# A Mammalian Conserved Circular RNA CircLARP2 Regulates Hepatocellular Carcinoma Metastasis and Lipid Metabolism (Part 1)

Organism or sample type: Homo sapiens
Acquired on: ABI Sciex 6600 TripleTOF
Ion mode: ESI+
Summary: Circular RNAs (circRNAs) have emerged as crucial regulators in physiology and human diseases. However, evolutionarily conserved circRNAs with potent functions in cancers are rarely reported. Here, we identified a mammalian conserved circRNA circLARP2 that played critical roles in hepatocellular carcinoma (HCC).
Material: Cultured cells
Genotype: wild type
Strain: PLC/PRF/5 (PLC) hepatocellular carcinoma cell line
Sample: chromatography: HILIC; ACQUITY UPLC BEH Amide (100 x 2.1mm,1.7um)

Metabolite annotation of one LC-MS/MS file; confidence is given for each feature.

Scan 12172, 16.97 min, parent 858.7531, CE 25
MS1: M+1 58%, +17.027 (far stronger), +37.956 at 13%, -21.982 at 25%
- (81.070, 38) [C6H9+]
- (83.086, 21) [C6H11+]
- (93.070, 18) [C7H9+]
- (95.086, 40) [C7H11+]
- (97.102, 18) [C7H13+]
- (107.086, 16) [C8H11+]
- (109.101, 29) [C8H13+]
- (121.101, 28) [C9H13+]
- (123.117, 17) [C9H15+]
- (135.117, 24) [C10H15+]
- (149.132, 13) [C11H17+]
- (184.073, 16)
- (191.179, 15) [C14H23+]
- (275.237, 15) [C19H31O+]
- (311.258, 14) [C19H35O3+]
- (313.273, 20)
- (339.289, 21) [C21H39O3+]
- (535.470, 26)
- (537.486, 22)
- (549.487, 100) [C35H65O4+]
- (559.471, 51) [C36H63O4+]
- (561.487, 15) [C36H65O4+]
- (563.501, 34)
- (573.487, 29) [C37H65O4+]
- (585.488, 29) [C38H65O4+]
- (587.501, 25)
- (589.518, 60) [C38H69O4+]
- (603.534, 82) [C39H71O4+]
Result: triacylglycerol; TG 51:4; C54H96O6; [M+NH4]+. Only the total of carbons and double bonds is known.

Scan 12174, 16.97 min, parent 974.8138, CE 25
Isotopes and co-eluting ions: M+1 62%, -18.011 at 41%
- (79.055, 16) [C6H7+]
- (81.070, 40) [C6H9+]
- (83.086, 15) [C6H11+]
- (91.055, 17) [C7H7+]
- (93.070, 20) [C7H9+]
- (95.086, 40) [C7H11+]
- (97.101, 12) [C7H13+]
- (105.070, 14) [C8H9+]
- (107.086, 19) [C8H11+]
- (109.101, 25) [C8H13+]
- (119.086, 17) [C9H11+]
- (121.101, 29) [C9H13+]
- (123.117, 13) [C9H15+]
- (131.085, 17) [C10H11+]
- (133.101, 19) [C10H13+]
- (135.116, 20) [C10H15+]
- (145.101, 12) [C11H13+]
- (147.117, 13) [C11H15+]
- (149.132, 15) [C11H17+]
- (159.117, 12) [C12H15+]
- (163.148, 12) [C12H19+]
- (337.274, 16) [C21H37O3+]
- (339.286, 18)
- (601.518, 100) [C39H69O4+]
- (627.534, 14) [C41H71O4+]
- (651.534, 13) [C43H71O4+]
- (675.532, 46)
- (677.549, 34) [C45H73O4+]
Result: Level 3: TG 60:9 | C63H104O6 | [M+NH4]+.

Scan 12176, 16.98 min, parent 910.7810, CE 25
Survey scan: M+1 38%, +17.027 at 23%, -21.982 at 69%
- (80.948, 30)
- (81.070, 79) [C6H9+]
- (83.086, 47) [C6H11+]
- (93.070, 29) [C7H9+]
- (95.086, 95) [C7H11+]
- (97.101, 36) [C7H13+]
- (107.086, 29) [C8H11+]
- (109.101, 56) [C8H13+]
- (119.085, 31) [C9H11+]
- (121.101, 55) [C9H13+]
- (123.117, 32) [C9H15+]
- (131.085, 30) [C10H11+]
- (133.101, 25) [C10H13+]
- (135.117, 48) [C10H15+]
- (149.132, 27) [C11H17+]
- (325.273, 26)
- (339.289, 38) [C21H39O3+]
- (535.472, 52) [C34H63O4+]
- (563.502, 100) [C36H67O4+]
- (575.503, 51) [C37H67O4+]
- (589.517, 97) [C38H69O4+]
- (611.502, 87) [C40H67O4+]
- (625.517, 70)
- (637.514, 33)
- (639.534, 62) [C42H71O4+]
- (651.532, 49)
- (825.694, 39)
- (852.711, 56) [C54H94NO6+]
Result: Composition C58H104NO6+; not identified further. Likely class: Glycerolipids. Estimated probability 1.00.

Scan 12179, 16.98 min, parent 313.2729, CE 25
- (81.070, 6) [C6H9+]
- (83.086, 6) [C6H11+]
- (85.101, 9) [C6H13+]
- (89.060, 1)
- (95.086, 9) [C7H11+]
- (97.101, 4) [C7H13+]
- (99.117, 1) [C7H15+]
- (103.075, 1) [C5H11O2+]
- (109.101, 7) [C8H13+]
- (111.117, 2) [C8H15+]
- (117.091, 1) [C6H13O2+]
- (121.101, 1) [C9H13+]
- (123.117, 3) [C9H15+]
- (125.132, 1) [C9H17+]
- (135.116, 1) [C10H15+]
- (137.132, 2) [C10H17+]
- (151.147, 1)
- (207.210, 1) [C15H27+]
- (217.195, 2) [C16H25+]
- (225.221, 1) [C15H29O+]
- (235.205, 1) [C16H27O+]
- (239.236, 3)
- (253.215, 1)
- (257.247, 4)
- (271.193, 1)
- (271.226, 8) [C16H31O3+]
- (295.022, 1)
- (313.273, 100) [precursor]
Result: Composition C19H37O3+; not identified further. May be an in-source fragment. Estimated probability 1.00.

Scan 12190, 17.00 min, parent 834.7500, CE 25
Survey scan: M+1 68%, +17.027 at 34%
- (81.070, 12) [C6H9+]
- (83.086, 10) [C6H11+]
- (85.101, 2)
- (95.086, 16) [C7H11+]
- (97.101, 10) [C7H13+]
- (109.101, 13) [C8H13+]
- (111.117, 7) [C8H15+]
- (121.101, 7) [C9H13+]
- (123.117, 9) [C9H15+]
- (125.132, 2)
- (135.117, 7) [C10H15+]
- (137.132, 5) [C10H17+]
- (149.132, 4)
- (151.148, 2)
- (184.073, 5)
- (219.210, 2)
- (237.221, 9) [C16H29O+]
- (247.240, 3)
- (265.252, 8) [C18H33O+]
- (535.471, 100) [C34H63O4+]
- (547.471, 24) [C35H63O4+]
- (549.486, 3)
- (561.483, 2)
- (563.502, 88) [C36H67O4+]
- (575.502, 47) [C37H67O4+]
- (589.517, 2)
- (591.534, 4)
- (603.533, 21) [C39H71O4+]
Result: triacylglycerol; TG 49:2; C52H96O6; [M+NH4]+. Only the total of carbons and double bonds is known.

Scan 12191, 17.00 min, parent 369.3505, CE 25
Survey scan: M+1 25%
- (81.070, 5) [C6H9+]
- (83.086, 4) [C6H11+]
- (95.086, 8) [C7H11+]
- (97.101, 4) [C7H13+]
- (107.086, 3) [C8H11+]
- (109.101, 9) [C8H13+]
- (111.117, 4) [C8H15+]
- (121.101, 4) [C9H13+]
- (123.117, 5) [C9H15+]
- (133.101, 3) [C10H13+]
- (135.117, 11) [C10H15+]
- (147.116, 17) [C11H15+]
- (149.132, 7) [C11H17+]
- (161.132, 14) [C12H17+]
- (163.148, 3) [C12H19+]
- (175.148, 7) [C13H19+]
- (189.163, 5) [C14H21+]
- (201.163, 3) [C15H21+]
- (203.179, 5) [C15H23+]
- (215.179, 6) [C16H23+]
- (229.195, 3) [C17H25+]
- (233.226, 3) [C17H29+]
- (243.210, 6) [C18H27+]
- (257.226, 3) [C19H29+]
- (259.241, 5)
- (273.257, 3)
- (287.273, 4) [C21H35+]
- (369.350, 100) [precursor]
Result: Composition C27H45+; not identified further. Likely class: Steroids and steroid derivatives. Estimated probability 1.00.

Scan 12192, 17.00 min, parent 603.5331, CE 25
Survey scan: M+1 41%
- (79.055, 2) [C6H7+]
- (81.070, 14) [C6H9+]
- (83.086, 13) [C6H11+]
- (85.065, 1) [C5H9O+]
- (85.102, 2) [C6H13+]
- (93.070, 4) [C7H9+]
- (95.086, 20) [C7H11+]
- (97.101, 12) [C7H13+]
- (99.081, 1) [C6H11O+]
- (107.086, 3) [C8H11+]
- (109.101, 12) [C8H13+]
- (111.080, 1) [C7H11O+]
- (111.117, 6) [C8H15+]
- (113.096, 2) [C7H13O+]
- (121.101, 10) [C9H13+]
- (123.117, 5) [C9H15+]
- (125.132, 1) [C9H17+]
- (135.117, 10) [C10H15+]
- (137.132, 2) [C10H17+]
- (149.132, 5) [C11H17+]
- (151.148, 2) [C11H19+]
- (153.127, 1) [C10H17O+]
- (163.148, 3) [C12H19+]
- (165.163, 2) [C12H21+]
- (177.163, 1) [C13H21+]
- (247.241, 5) [C18H31+]
- (265.252, 15) [C18H33O+]
- (603.533, 100) [precursor]
Result: Composition C39H71O4+; not identified further. Estimated probability 1.00.

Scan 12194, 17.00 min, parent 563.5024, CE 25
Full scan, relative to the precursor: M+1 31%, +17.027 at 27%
- (79.055, 1) [C6H7+]
- (81.070, 15) [C6H9+]
- (83.086, 14) [C6H11+]
- (85.065, 1) [C5H9O+]
- (85.102, 8) [C6H13+]
- (93.070, 2) [C7H9+]
- (95.086, 22) [C7H11+]
- (97.101, 11) [C7H13+]
- (107.086, 2) [C8H11+]
- (109.101, 13) [C8H13+]
- (111.117, 7) [C8H15+]
- (121.101, 7) [C9H13+]
- (123.117, 8) [C9H15+]
- (125.132, 2) [C9H17+]
- (135.116, 6) [C10H15+]
- (137.132, 5) [C10H17+]
- (149.132, 3) [C11H17+]
- (151.148, 3) [C11H19+]
- (163.148, 1) [C12H19+]
- (165.163, 1) [C12H21+]
- (219.210, 1) [C16H27+]
- (225.220, 3)
- (237.221, 2) [C16H29O+]
- (239.237, 1) [C16H31O+]
- (247.242, 2) [C18H31+]
- (251.235, 2)
- (265.252, 4) [C18H33O+]
- (563.501, 100) [precursor]
Result: Composition C36H67O4+; not identified further. Estimated probability 0.99.

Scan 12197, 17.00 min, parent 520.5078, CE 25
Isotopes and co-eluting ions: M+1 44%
- (81.070, 2)
- (83.086, 2)
- (95.086, 3)
- (121.101, 2)
- (252.268, 11) [C17H34N+]
- (256.263, 3)
- (264.268, 100) [C18H34N+]
- (280.263, 3)
- (282.279, 14) [C18H36NO+]
- (502.497, 12) [C34H64NO+]
- (520.512, 17) [precursor]
Result: Fragments are those of a ceramide. Mass fits Cer 18:1;O2/16:0, C34H67NO3, as [M+H-H2O]+. Double-bond positions are not determined.

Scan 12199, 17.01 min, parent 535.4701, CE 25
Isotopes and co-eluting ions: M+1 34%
- (81.070, 15) [C6H9+]
- (83.086, 13) [C6H11+]
- (85.102, 5) [C6H13+]
- (93.070, 2) [C7H9+]
- (95.086, 21) [C7H11+]
- (97.101, 13) [C7H13+]
- (107.086, 2) [C8H11+]
- (109.101, 16) [C8H13+]
- (111.117, 6) [C8H15+]
- (121.101, 7) [C9H13+]
- (123.117, 10) [C9H15+]
- (125.133, 2) [C9H17+]
- (135.117, 6) [C10H15+]
- (137.132, 5) [C10H17+]
- (149.132, 3) [C11H17+]
- (151.148, 2) [C11H19+]
- (163.147, 1) [C12H19+]
- (179.179, 2) [C13H23+]
- (197.190, 1) [C13H25O+]
- (207.210, 1) [C15H27+]
- (219.210, 2) [C16H27+]
- (225.222, 1) [C15H29O+]
- (237.220, 4)
- (247.242, 1) [C18H31+]
- (265.252, 3)
- (299.061, 1)
- (299.257, 1)
- (535.470, 100) [precursor]
Result: Composition C34H63O4+; not identified further. Estimated probability 0.99.

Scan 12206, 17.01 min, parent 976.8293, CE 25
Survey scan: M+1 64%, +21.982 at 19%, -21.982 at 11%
- (79.054, 40) [C6H7+]
- (81.070, 98) [C6H9+]
- (83.085, 44) [C6H11+]
- (91.054, 44) [C7H7+]
- (93.070, 67) [C7H9+]
- (95.086, 96) [C7H11+]
- (97.102, 26) [C7H13+]
- (105.070, 40) [C8H9+]
- (109.101, 56) [C8H13+]
- (119.085, 37) [C9H11+]
- (121.101, 57) [C9H13+]
- (123.117, 29) [C9H15+]
- (131.085, 50) [C10H11+]
- (133.101, 36) [C10H13+]
- (135.116, 58) [C10H15+]
- (147.117, 26) [C11H15+]
- (149.132, 44) [C11H17+]
- (159.116, 43) [C12H15+]
- (161.132, 40) [C12H17+]
- (175.147, 25)
- (197.080, 57) [C10H13O4+]
- (339.289, 44) [C21H39O3+]
- (601.510, 45)
- (602.525, 100) [C39H70O4+•]
- (603.524, 85) [C38H69NO4+•]
- (677.541, 52)
- (678.546, 33) [C44H72NO4+]
- (679.561, 34)
Result: Composition C63H110NO6+; not identified further. Likely class: Glycerolipids. Estimated probability 0.96.

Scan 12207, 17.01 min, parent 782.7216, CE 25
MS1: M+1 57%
- (81.070, 10) [C6H9+]
- (83.086, 7) [C6H11+]
- (85.102, 6) [C6H13+]
- (95.086, 17) [C7H11+]
- (97.101, 7) [C7H13+]
- (109.101, 13) [C8H13+]
- (111.117, 4) [C8H15+]
- (123.117, 8) [C9H15+]
- (137.132, 5) [C10H17+]
- (146.981, 4)
- (184.073, 13)
- (211.205, 7) [C14H27O+]
- (239.236, 7) [C16H31O+]
- (495.439, 19)
- (509.455, 100) [C32H61O4+]
- (523.471, 53) [C33H63O4+]
- (537.487, 70) [C34H65O4+]
- (551.502, 23) [C35H67O4+]
- (565.518, 9) [C36H69O4+]
- (599.497, 4)
- (723.495, 2)
Result: triacylglycerol; TG 45:0; C48H92O6; [M+NH4]+.

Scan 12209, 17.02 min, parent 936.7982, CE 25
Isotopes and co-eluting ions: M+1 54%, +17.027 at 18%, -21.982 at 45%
- (81.070, 38) [C6H9+]
- (83.086, 27) [C6H11+]
- (91.054, 14) [C7H7+]
- (93.070, 16) [C7H9+]
- (95.086, 45) [C7H11+]
- (97.101, 20) [C7H13+]
- (107.086, 17) [C8H11+]
- (109.101, 29) [C8H13+]
- (117.070, 13) [C9H9+]
- (119.086, 13) [C9H11+]
- (121.101, 32) [C9H13+]
- (123.116, 13) [C9H15+]
- (131.085, 18) [C10H11+]
- (133.101, 14) [C10H13+]
- (135.117, 31) [C10H15+]
- (149.132, 16) [C11H17+]
- (159.117, 15) [C12H15+]
- (201.163, 18) [C15H21+]
- (265.251, 14)
- (313.251, 20)
- (339.289, 20) [C21H39O3+]
- (561.487, 21) [C36H65O4+]
- (563.503, 15) [C36H67O4+]
- (589.518, 100) [C38H69O4+]
- (603.533, 27) [C39H71O4+]
- (637.517, 79)
- (651.533, 62) [C43H71O4+]
- (665.549, 16) [C44H73O4+]
Result: Lipid: TG 57:7 (C60H102O6, [M+NH4]+). Sum composition; the individual chains are not resolved.

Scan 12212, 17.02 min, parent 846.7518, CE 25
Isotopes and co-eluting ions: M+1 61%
- (81.070, 19) [C6H9+]
- (83.086, 12) [C6H11+]
- (85.101, 5) [C6H13+]
- (93.070, 5) [C7H9+]
- (95.086, 22) [C7H11+]
- (97.101, 11) [C7H13+]
- (109.101, 14) [C8H13+]
- (111.117, 4) [C8H15+]
- (121.101, 13) [C9H13+]
- (123.117, 10) [C9H15+]
- (135.117, 12) [C10H15+]
- (137.132, 6) [C10H17+]
- (149.132, 6) [C11H17+]
- (237.221, 9) [C16H29O+]
- (245.226, 4) [C18H29+]
- (263.237, 7) [C18H31O+]
- (265.252, 7) [C18H33O+]
- (311.258, 8) [C19H35O3+]
- (313.273, 7)
- (339.288, 8)
- (521.456, 4) [C33H61O4+]
- (547.471, 57) [C35H63O4+]
- (549.486, 82) [C35H65O4+]
- (573.486, 46)
- (575.502, 100) [C37H67O4+]
- (577.519, 9) [C37H69O4+]
- (601.519, 19) [C39H69O4+]
- (603.532, 8)
Result: [M+NH4]+ of TG 50:3, C53H96O6 (rule-based lipid annotation). Sum composition; the individual chains are not resolved.

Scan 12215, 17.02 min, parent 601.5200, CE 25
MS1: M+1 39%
- (79.055, 3) [C6H7+]
- (81.070, 19) [C6H9+]
- (83.086, 10) [C6H11+]
- (93.070, 5) [C7H9+]
- (95.086, 21) [C7H11+]
- (97.101, 8) [C7H13+]
- (107.086, 4) [C8H11+]
- (109.101, 13) [C8H13+]
- (111.117, 3) [C8H15+]
- (119.086, 2) [C9H11+]
- (121.101, 9) [C9H13+]
- (123.117, 7) [C9H15+]
- (133.101, 2) [C10H13+]
- (135.117, 8) [C10H15+]
- (137.132, 3) [C10H17+]
- (147.116, 3) [C11H15+]
- (149.132, 5) [C11H17+]
- (151.148, 2) [C11H19+]
- (161.132, 3) [C12H17+]
- (163.148, 3) [C12H19+]
- (165.164, 2) [C12H21+]
- (175.147, 2) [C13H19+]
- (245.226, 2) [C18H29+]
- (247.241, 2) [C18H31+]
- (263.237, 5) [C18H31O+]
- (265.252, 8) [C18H33O+]
- (339.289, 5) [C21H39O3+]
- (601.517, 100) [precursor]
Result: Ion C39H69O4+, likely [M+H-H2O]+ of C39H70O5; structure open. Estimated probability 0.95.

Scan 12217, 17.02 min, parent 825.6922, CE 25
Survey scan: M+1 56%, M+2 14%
- (81.070, 1) [C6H9+]
- (83.086, 1) [C6H11+]
- (95.085, 1) [C7H11+]
- (97.101, 1) [C7H13+]
- (109.101, 1) [C8H13+]
- (123.117, 1) [C9H15+]
- (135.116, 1) [C10H15+]
- (313.273, 1) [C19H37O3+]
- (521.454, 2) [C31H62NaO4+]
- (523.470, 1) [C31H64NaO4+]
- (543.437, 2)
- (545.453, 1) [C33H62NaO4+]
- (547.471, 2)
- (549.487, 3)
- (569.452, 4)
- (571.469, 5) [C35H64NaO4+]
- (575.504, 1) [C37H67O4+]
- (577.516, 1) [C35H70NaO4+]
- (597.484, 3)
- (599.494, 1)
- (825.691, 100) [precursor]
Result: Ion C51H94NaO6+, likely [M+Na]+ of C51H94O6; structure open. Estimated probability 0.98.

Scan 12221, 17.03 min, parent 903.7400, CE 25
- (81.070, 1) [C6H9+]
- (83.086, 1) [C6H11+]
- (95.086, 1) [C7H11+]
- (109.101, 1) [C8H13+]
- (121.101, 1) [C9H13+]
- (123.117, 1) [C9H15+]
- (135.116, 1) [C10H15+]
- (265.253, 1) [C18H33O+]
- (535.397, 1) [C30H56NaO6+]
- (575.496, 1)
- (597.482, 1)
- (599.502, 3)
- (601.519, 3) [C39H69O4+]
- (603.534, 1)
- (621.484, 8) [C39H66NaO4+]
- (623.500, 5) [C39H68NaO4+]
- (625.515, 1)
- (627.539, 1)
- (647.495, 1)
- (649.510, 1)
- (903.738, 100) [precursor]
Result: Ion C57H100NaO6+, likely [M+Na]+ of C57H100O6; structure open. Likely class: Glycerolipids. Estimated probability 0.92.

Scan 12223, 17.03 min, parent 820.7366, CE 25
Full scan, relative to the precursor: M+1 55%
- (81.070, 13) [C6H9+]
- (83.086, 9) [C6H11+]
- (85.101, 6) [C6H13+]
- (95.086, 17) [C7H11+]
- (97.101, 8) [C7H13+]
- (109.101, 13) [C8H13+]
- (111.117, 5) [C8H15+]
- (121.101, 9) [C9H13+]
- (123.117, 8) [C9H15+]
- (135.117, 8) [C10H15+]
- (137.132, 5) [C10H17+]
- (211.203, 7)
- (213.899, 3)
- (219.210, 5) [C16H27+]
- (237.220, 8)
- (239.236, 6)
- (285.241, 6)
- (311.257, 6)
- (313.272, 12)
- (339.288, 4)
- (521.454, 44)
- (523.471, 34) [C33H63O4+]
- (547.471, 63) [C35H63O4+]
- (549.486, 100) [C35H65O4+]
- (551.498, 6)
- (575.501, 40)
- (577.517, 23)
- (603.528, 4)
Result: Level 3: TG 48:2 | C51H94O6 | [M+NH4]+.

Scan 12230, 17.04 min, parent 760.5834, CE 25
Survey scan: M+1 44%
- (86.097, 3)
- (184.073, 100) [C5H15NO4P+]
- (760.582, 6) [precursor]
Result: Ion C42H83NO8P+, likely [M+H]+ of C42H82NO8P; structure open. Likely class: Glycerophospholipids. Estimated probability 0.94.

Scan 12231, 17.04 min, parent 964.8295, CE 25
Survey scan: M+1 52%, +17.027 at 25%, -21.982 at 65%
- (81.070, 100) [C6H9+]
- (83.086, 50) [C6H11+]
- (93.070, 33) [C7H9+]
- (95.085, 88) [C7H11+]
- (97.101, 44) [C7H13+]
- (109.101, 64) [C8H13+]
- (117.070, 41) [C9H9+]
- (121.101, 78) [C9H13+]
- (133.101, 47) [C10H13+]
- (135.117, 45) [C10H15+]
- (136.958, 33)
- (301.849, 74)
- (479.400, 35)
- (624.498, 38) [C40H66NO4+]
Result: Composition C62H110NO6+; not identified further. Likely class: Glycerolipids. Estimated probability 1.00.

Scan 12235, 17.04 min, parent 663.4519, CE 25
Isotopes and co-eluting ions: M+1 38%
- (383.139, 2)
- (439.202, 19) [C26H32O4P+]
- (495.265, 100) [C30H40O4P+]
- (551.327, 76) [C34H48O4P+]
- (607.390, 48) [C38H56O4P+]
- (663.449, 13) [precursor]
Result: [M+H]+ of Tris(2,4-di-tert-butylphenyl)phosphate (C42H63O4P); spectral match. CC(C)(C)c1ccc(OP(=O)(Oc2ccc(C(C)(C)C)cc2C(C)(C)C)Oc2ccc(C(C)(C)C)cc2C(C)(C)C)c(C(C)(C)C)c1

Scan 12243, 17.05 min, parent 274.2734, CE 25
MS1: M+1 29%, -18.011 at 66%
- (106.087, 1) [C4H12NO2+]
- (147.117, 1)
- (148.120, 1)
- (162.135, 1)
- (256.263, 1) [C16H34NO+]
- (274.273, 100) [precursor]
Result: Composition C16H36NO2+; not identified further. Estimated probability 0.95.
Chance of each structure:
Palmitic acid, CCCCCCCCCCCCCCCC(=O)O as [M+NH4]+: 0.13
Lauryldiethanolamine, CCCCCCCCCCCCN(CCO)CCO as [M+H]+: 0.10
none of these: 0.77
